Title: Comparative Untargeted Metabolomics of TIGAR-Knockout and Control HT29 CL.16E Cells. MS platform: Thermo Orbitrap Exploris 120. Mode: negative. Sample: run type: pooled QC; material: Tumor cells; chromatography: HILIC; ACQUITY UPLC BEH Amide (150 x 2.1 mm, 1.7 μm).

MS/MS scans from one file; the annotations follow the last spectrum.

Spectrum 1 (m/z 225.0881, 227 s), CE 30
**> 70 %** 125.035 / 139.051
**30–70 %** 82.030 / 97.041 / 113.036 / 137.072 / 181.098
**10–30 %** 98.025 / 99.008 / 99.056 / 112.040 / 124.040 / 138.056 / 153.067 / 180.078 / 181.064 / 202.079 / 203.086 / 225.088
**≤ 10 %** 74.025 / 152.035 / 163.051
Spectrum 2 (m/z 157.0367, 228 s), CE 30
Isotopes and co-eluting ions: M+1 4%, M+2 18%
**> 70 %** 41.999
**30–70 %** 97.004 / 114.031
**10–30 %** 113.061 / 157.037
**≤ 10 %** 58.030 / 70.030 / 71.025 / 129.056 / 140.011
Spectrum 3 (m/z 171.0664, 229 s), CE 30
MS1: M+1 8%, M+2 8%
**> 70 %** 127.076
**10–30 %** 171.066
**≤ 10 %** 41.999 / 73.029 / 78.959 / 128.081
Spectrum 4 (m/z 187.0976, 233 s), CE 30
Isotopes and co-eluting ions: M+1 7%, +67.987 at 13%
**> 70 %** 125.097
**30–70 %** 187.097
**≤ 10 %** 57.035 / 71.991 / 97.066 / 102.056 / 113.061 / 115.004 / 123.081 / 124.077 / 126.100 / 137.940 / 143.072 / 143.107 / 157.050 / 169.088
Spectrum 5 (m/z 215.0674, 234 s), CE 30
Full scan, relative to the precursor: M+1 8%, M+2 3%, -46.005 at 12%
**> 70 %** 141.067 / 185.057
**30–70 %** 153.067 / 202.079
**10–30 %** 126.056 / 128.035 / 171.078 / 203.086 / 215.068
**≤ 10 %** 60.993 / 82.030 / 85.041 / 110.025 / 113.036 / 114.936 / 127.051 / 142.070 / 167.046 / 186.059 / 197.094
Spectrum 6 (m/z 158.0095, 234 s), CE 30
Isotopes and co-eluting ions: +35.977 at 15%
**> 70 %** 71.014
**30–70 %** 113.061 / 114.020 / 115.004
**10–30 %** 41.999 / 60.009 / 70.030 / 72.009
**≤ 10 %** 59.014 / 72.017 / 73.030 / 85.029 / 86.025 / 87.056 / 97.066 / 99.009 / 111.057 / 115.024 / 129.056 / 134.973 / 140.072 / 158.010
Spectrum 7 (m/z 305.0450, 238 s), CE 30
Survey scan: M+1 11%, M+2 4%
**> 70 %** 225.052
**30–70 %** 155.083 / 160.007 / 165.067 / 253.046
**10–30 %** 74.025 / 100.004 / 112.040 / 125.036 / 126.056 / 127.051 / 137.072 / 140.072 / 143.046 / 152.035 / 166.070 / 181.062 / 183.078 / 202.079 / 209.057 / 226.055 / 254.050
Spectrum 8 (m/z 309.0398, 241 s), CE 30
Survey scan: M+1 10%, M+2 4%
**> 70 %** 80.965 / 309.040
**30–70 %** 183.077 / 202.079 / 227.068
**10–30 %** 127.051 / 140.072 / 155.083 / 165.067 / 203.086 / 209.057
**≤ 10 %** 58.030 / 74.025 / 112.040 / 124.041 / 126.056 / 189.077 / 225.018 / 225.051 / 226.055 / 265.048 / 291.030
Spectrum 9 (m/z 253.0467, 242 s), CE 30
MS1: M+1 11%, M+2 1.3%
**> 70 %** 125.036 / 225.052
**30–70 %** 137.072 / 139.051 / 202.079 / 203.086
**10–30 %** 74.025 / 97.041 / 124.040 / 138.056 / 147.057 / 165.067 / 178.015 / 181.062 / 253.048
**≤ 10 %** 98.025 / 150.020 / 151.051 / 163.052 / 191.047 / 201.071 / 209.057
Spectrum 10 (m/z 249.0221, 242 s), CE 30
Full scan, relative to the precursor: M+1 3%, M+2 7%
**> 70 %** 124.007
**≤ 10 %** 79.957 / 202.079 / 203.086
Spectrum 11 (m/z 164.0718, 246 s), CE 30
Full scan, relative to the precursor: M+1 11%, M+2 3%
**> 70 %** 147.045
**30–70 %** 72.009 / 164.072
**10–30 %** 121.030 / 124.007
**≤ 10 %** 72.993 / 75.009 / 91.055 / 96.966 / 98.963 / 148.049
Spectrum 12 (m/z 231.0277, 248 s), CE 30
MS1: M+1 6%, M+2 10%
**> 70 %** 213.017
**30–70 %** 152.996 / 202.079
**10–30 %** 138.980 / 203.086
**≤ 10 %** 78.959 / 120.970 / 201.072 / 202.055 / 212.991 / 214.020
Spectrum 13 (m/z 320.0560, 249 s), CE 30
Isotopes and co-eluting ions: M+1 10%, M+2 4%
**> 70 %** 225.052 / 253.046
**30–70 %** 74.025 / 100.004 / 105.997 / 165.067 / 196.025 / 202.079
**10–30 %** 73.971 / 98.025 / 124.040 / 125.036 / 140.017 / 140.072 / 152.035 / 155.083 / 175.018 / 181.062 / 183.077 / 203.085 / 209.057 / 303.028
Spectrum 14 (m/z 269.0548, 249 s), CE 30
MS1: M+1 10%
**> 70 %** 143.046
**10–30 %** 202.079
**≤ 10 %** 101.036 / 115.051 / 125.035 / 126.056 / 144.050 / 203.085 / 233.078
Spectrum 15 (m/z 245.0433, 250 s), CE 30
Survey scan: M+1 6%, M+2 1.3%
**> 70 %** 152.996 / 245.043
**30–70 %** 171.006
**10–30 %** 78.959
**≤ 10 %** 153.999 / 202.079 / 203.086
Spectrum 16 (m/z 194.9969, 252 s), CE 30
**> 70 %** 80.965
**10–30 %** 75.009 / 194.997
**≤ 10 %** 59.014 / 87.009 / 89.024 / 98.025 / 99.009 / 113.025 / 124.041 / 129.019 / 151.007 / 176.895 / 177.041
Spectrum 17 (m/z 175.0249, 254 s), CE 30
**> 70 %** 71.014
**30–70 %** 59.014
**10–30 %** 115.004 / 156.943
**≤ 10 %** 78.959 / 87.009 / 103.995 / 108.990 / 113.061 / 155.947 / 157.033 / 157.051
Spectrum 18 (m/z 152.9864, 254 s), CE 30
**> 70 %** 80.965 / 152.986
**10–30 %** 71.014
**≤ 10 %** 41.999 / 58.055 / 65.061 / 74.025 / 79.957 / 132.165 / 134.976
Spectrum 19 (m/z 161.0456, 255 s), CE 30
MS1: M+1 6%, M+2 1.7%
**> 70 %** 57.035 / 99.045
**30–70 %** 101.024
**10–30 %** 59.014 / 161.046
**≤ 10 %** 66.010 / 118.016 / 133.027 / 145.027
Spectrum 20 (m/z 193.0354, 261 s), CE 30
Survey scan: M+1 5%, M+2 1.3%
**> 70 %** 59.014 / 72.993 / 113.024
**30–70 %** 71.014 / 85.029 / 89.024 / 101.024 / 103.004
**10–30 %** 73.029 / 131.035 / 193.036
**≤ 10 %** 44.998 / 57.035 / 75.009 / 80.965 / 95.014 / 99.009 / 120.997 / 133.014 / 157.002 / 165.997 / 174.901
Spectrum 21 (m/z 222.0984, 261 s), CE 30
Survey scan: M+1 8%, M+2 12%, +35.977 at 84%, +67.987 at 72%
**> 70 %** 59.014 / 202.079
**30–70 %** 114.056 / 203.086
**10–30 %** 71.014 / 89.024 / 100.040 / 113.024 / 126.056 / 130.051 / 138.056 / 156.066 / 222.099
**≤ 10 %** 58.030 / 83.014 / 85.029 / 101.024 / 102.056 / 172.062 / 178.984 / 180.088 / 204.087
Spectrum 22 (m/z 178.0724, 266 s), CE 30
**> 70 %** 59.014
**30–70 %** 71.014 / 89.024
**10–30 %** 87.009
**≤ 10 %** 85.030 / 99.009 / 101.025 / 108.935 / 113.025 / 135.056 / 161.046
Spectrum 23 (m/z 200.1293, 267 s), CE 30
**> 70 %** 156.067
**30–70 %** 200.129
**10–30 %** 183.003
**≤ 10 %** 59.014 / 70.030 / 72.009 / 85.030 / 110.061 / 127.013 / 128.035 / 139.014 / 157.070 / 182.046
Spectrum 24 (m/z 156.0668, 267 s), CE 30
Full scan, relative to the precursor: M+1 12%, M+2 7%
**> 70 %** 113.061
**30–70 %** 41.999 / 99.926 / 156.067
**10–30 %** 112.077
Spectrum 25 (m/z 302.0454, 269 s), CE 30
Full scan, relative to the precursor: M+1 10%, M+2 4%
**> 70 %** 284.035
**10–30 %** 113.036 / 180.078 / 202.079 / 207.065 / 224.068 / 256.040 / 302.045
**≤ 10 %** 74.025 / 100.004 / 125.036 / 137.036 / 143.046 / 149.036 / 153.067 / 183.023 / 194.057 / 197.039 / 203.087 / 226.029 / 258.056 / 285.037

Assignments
1 (225.0881): Ion C10H13N2O4-, likely [M-H]- of C10H14N2O4; structure open. Estimated probability 0.98.
Fragment ions: 74.025 C2H4NO2- | 82.030 C4H4NO- | 97.041 C4H5N2O- | 98.025 C4H4NO2- | 99.008 C4H3O3- | 99.056 C4H7N2O- | 112.040 C5H6NO2- | 113.036 C4H5N2O2- | 124.040 C6H6NO2- | 125.035 C5H5N2O2- | 137.072 C7H9N2O- | 138.056 C7H8NO2- | 139.051 C6H7N2O2- | 152.035 C7H6NO3- | 153.067 C7H9N2O2- | 163.051 C8H7N2O2- | 181.098 C9H13N2O2- | 225.088 precursor
2 (157.0367): Level 2: Allantoin | C4H6N4O3 | [M-H]- | N=C(O)NC1N=C(O)N=C1O.
Fragment ions: 41.999 CNO- | 71.025 C2H3N2O- | 97.004 C3HN2O2- | 114.031 C3H4N3O2- | 140.011 C4H2N3O3- | 157.037 precursor
3 (171.0664): Ion C8H11O4-, likely [M-H]- of C8H12O4; structure open. Estimated probability 0.99.
Fragment ions: 127.076 C7H11O2- | 171.066 precursor
4 (187.0976): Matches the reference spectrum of Azelaic acid. Formula C9H16O4, ion [M-H]-, structure O=C(O)CCCCCCCC(=O)O.
Fragment ions: 57.035 C3H5O- | 97.066 C6H9O- | 123.081 C8H11O- | 125.097 C8H13O- | 143.107 C8H15O2- | 169.088 C9H13O3- | 187.097 precursor
5 (215.0674): Composition C8H11N2O5-; not identified further. Estimated probability 1.00.
Fragment ions: 82.030 C4H4NO- | 126.056 C6H8NO2- | 128.035 C5H6NO3- | 141.067 C6H9N2O2- | 153.067 C7H9N2O2- | 167.046 C7H7N2O3- | 171.078 C7H11N2O3- | 185.057 C7H9N2O4- | 215.068 precursor
6 (158.0095): Ion C5H4NO5-, likely [M-H]- of C5H5NO5; structure open.
Fragment ions: 41.999 CNO- | 60.009 CH2NO2- | 70.030 C3H4NO- | 71.014 C3H3O2- | 72.009 C2H2NO2- | 99.009 C4H3O3- | 114.020 C4H4NO3- | 115.004 C4H3O4- | 158.010 precursor
Structure candidates for C5H5NO5 [M-H]-, most likely first: 2-(2,5-dioxo-1,3-oxazolidin-4-yl)acetic acid, O=C(O)CC1NC(=O)OC1=O 0.14 | O=C1CC(C(=O)O)NC(=O)O1 (in silico) 0.13 | 2-isocyanatobutanedioic acid, O=C=NC(CC(=O)O)C(=O)O 0.10 | [(3S)-2,5-dioxooxolan-3-yl]carbamic acid, O=C(O)NC1CC(=O)OC1=O 0.05 | 5-amino-1,3-dioxepane-2,4,7-trione, NC1CC(=O)OC(=O)OC1=O 0.04 | not listed 0.54
7 (305.0450): Best ion formula, uncertain: C10H13N2O7S-. Estimated probability 0.81.
Fragment ions: 74.025 C2H4NO2- | 100.004 C3H2NO3- | 112.040 C5H6NO2- | 125.036 C5H5N2O2- | 126.056 C6H8NO2- | 127.051 C5H7N2O2- | 137.072 C7H9N2O- | 140.072 C7H10NO2- | 143.046 C5H7N2O3- | 152.035 C7H6NO3- | 155.083 C7H11N2O2- | 160.007 C5H6NO3S- | 165.067 C8H9N2O2- | 181.062 C8H9N2O3- | 183.078 C8H11N2O3- | 209.057 C9H9N2O4- | 225.052 C9H9N2O5- | 253.046 C10H9N2O6-
8 (309.0398): Formula only (level 4): C9H14N2O8S, [M-H]-.
Fragment ions: 58.030 C2H4NO- | 74.025 C2H4NO2- | 80.965 HO3S- | 112.040 C5H6NO2- | 124.041 C6H6NO2- | 126.056 C6H8NO2- | 127.051 C5H7N2O2- | 140.072 C7H10NO2- | 155.083 C7H11N2O2- | 165.067 C8H9N2O2- | 183.077 C8H11N2O3- | 189.077 C8H13O5- | 209.057 C9H9N2O4- | 225.018 C5H9N2O6S- | 225.051 C9H9N2O5- | 227.068 C9H11N2O5- | 291.030 C9H11N2O7S- | 309.040 precursor
9 (253.0467): Ion C10H9N2O6-, likely [M-H]- of C10H10N2O6; structure open.
Fragment ions: 74.025 C2H4NO2- | 97.041 C4H5N2O- | 98.025 C4H4NO2- | 124.040 C6H6NO2- | 125.036 C5H5N2O2- | 137.072 C7H9N2O- | 138.056 C7H8NO2- | 139.051 C6H7N2O2- | 147.057 C8H7N2O- | 150.020 C7H4NO3- | 151.051 C7H7N2O2- | 163.052 C8H7N2O2- | 165.067 C8H9N2O2- | 181.062 C8H9N2O3- | 191.047 C9H7N2O3- | 209.057 C9H9N2O4- | 225.052 C9H9N2O5- | 253.048 precursor
10 (249.0221): Composition C4H13N2O6S2-; not identified further. Estimated probability 0.97.
Fragment ions: 124.007 C2H6NO3S-
11 (164.0718): Neutral formula C9H11NO2 ([M-H]-); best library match Phenylalanine, SMILES NC(Cc1ccccc1)C(=O)O.
Fragment ions: 72.009 C2H2NO2- | 91.055 C7H7- (*Cc1ccccc1) | 121.030 C7H5O2- | 147.045 C9H7O2- | 164.072 precursor
12 (231.0277): Composition C5H12O8P-; not identified further. Estimated probability 0.96.
Fragment ions: 78.959 O3P- | 138.980 C2H4O5P- | 152.996 C3H6O5P- | 213.017 C5H10O7P-
Structure candidates for C5H13O8P [M-H]-, most likely first: Xylitol 5-phosphate, O=P(O)(O)OCC(O)C(O)C(O)CO 0.32 | not listed 0.68
13 (320.0560): Composition C10H14N3O7S-; not identified further.
Fragment ions: 73.971 CNOS- | 74.025 C2H4NO2- | 98.025 C4H4NO2- | 100.004 C3H2NO3- | 105.997 C2H4NO2S- | 124.040 C6H6NO2- | 125.036 C5H5N2O2- | 140.017 C6H6NOS- | 140.072 C7H10NO2- | 152.035 C7H6NO3- | 155.083 C7H11N2O2- | 165.067 C8H9N2O2- | 175.018 C5H7N2O3S- | 181.062 C8H9N2O3- | 183.077 C8H11N2O3- | 196.025 C8H6NO5- | 209.057 C9H9N2O4- | 225.052 C9H9N2O5- | 253.046 C10H9N2O6- | 303.028 C10H11N2O7S-
14 (269.0548): Ion C8H14ClN2O6-, likely [M+Cl]- of C8H14N2O6; structure open. Estimated probability 0.93.
Fragment ions: 101.036 C3H5N2O2- | 115.051 C4H7N2O2- | 125.035 C5H5N2O2- | 143.046 C5H7N2O3- | 233.078 C8H13N2O6-
Structure candidates for C8H14N2O6 [M+Cl]-, most likely first: O=CNCC(=O)NC1OC(CO)C(O)C1O 0.25 | O=CNCC(=O)NC1OCC(O)C(O)C1O (in silico) 0.10 | NC(=O)CN(C=O)C1OC(CO)C(O)C1O 0.06 | not listed 0.59
15 (245.0433): Composition C6H14O8P-; not identified further.
Fragment ions: 78.959 O3P- | 152.996 C3H6O5P- | 171.006 C3H8O6P- | 245.043 precursor
16 (194.9969): Ion C5H7O6S-, likely [M-H]- of C5H8O6S; structure open. Estimated probability 0.92.
Fragment ions: 75.009 C2H3O3- | 80.965 HO3S- | 99.009 C4H3O3- | 129.019 C5H5O4- | 194.997 precursor
Structure candidates for C5H8O6S [M-H]-, most likely first: O=C(O)C(=O)CCCS(=O)(=O)O (in silico) 0.07 | 2-oxo-4-sulfopentanoic acid, CC(CC(=O)C(=O)O)S(=O)(=O)O 0.05 | COC(=O)C(=O)CCS(=O)(=O)O (in silico) 0.03 | not listed 0.85
17 (175.0249): Composition C6H7O6-; not identified further. Estimated probability 0.99.
Fragment ions: 59.014 C2H3O2- | 71.014 C3H3O2- | 115.004 C4H3O4-
18 (152.9864): Ion C3H5O5S-, likely [M-H]- of C3H6O5S; structure open. Estimated probability 0.98.
Fragment ions: 71.014 C3H3O2- | 80.965 HO3S- | 134.976 C3H3O4S- | 152.986 precursor
Structure candidates for C3H6O5S [M-H]-, most likely first: 3-Sulfopropanoic acid, O=C(O)CCS(=O)(=O)O 0.46 | 3-hydroxy-2-oxopropane-1-sulfonic acid, O=C(CO)CS(=O)(=O)O 0.05 | not listed 0.49
19 (161.0456): Level 2: Meglutol | C6H10O5 | [M-H]- | CC(O)(CC(=O)O)CC(=O)O.
Fragment ions: 57.035 C3H5O- | 59.014 C2H3O2- acetate or sugar cross-ring ion | 99.045 C5H7O2- | 101.024 C4H5O3- (*C(C)(O)CC(=O)O) | 161.046 precursor
20 (193.0354): Composition C6H9O7-; not identified further. Class: Organooxygen compounds. Estimated probability 1.00.
Fragment ions: 59.014 C2H3O2- | 71.014 C3H3O2- | 72.993 C2HO3- | 73.029 C3H5O2- | 85.029 C4H5O2- | 89.024 C3H5O3- | 95.014 C5H3O2- | 101.024 C4H5O3- | 103.004 C3H3O4- | 113.024 C5H5O3- | 131.035 C5H7O4- | 133.014 C4H5O5- | 193.036 precursor
21 (222.0984): Composition C8H16NO6-; not identified further.
Fragment ions: 58.030 C2H4NO- | 59.014 C2H3O2- | 71.014 C3H3O2- | 89.024 C3H5O3- | 100.040 C4H6NO2- | 101.024 C4H5O3- | 102.056 C4H8NO2- | 113.024 C5H5O3- | 114.056 C5H8NO2- | 126.056 C6H8NO2- | 130.051 C5H8NO3- | 138.056 C7H8NO2- | 156.066 C7H10NO3- | 180.088 C6H14NO5- | 222.099 precursor
22 (178.0724): Ion C6H12NO5-, likely [M-H]- of C6H13NO5; structure open. Class: Organooxygen compounds.
Fragment ions: 59.014 C2H3O2- | 71.014 C3H3O2- | 85.030 C4H5O2- | 87.009 C3H3O3- | 89.024 C3H5O3- | 99.009 C4H3O3- | 101.025 C4H5O3- | 113.025 C5H5O3- | 161.046 C6H9O5-
Structure candidates for C6H13NO5 [M-H]-, most likely first: 2-amino-6-(hydroxymethyl)oxane-3,4,5-triol, NC1OC(CO)C(O)C(O)C1O 0.18 | 2-amino-2,5-bis(hydroxymethyl)oxolane-3,4-diol, NC1(CO)OC(CO)C(O)C1O 0.12 | Glucosamine, NC1C(O)OC(CO)C(O)C1O 0.10 | 3-amino-3-deoxy-glucopyranose, NC1C(O)C(O)OC(CO)C1O 0.05 | not listed 0.55
23 (200.1293): Composition C10H18NO3-; not identified further.
Fragment ions: 59.014 C2H3O2- | 72.009 C2H2NO2- | 156.067 C7H10NO3- | 200.129 precursor
24 (156.0668): Composition C7H10NO3-; not identified further.
Fragment ions: 41.999 CNO- | 112.077 C6H10NO- | 113.061 C6H9O2- | 156.067 precursor
25 (302.0454): Composition C10H12N3O6S-; not identified further. Class: Carboxylic acids and derivatives. Estimated probability 0.99.
Fragment ions: 74.025 C2H4NO2- | 100.004 C3H2NO3- | 113.036 C4H5N2O2- | 125.036 C5H5N2O2- | 137.036 C6H5N2O2- | 143.046 C5H7N2O3- | 149.036 C7H5N2O2- | 153.067 C7H9N2O2- | 180.078 C8H10N3O2- | 183.023 C7H7N2O2S- | 194.057 C8H8N3O3- | 197.039 C8H9N2O2S- | 207.065 C9H9N3O3-• | 224.068 C9H10N3O4- | 226.029 C8H8N3O3S- | 256.040 C9H10N3O4S- | 258.056 C9H12N3O4S- | 284.035 C10H10N3O5S- | 302.045 precursor
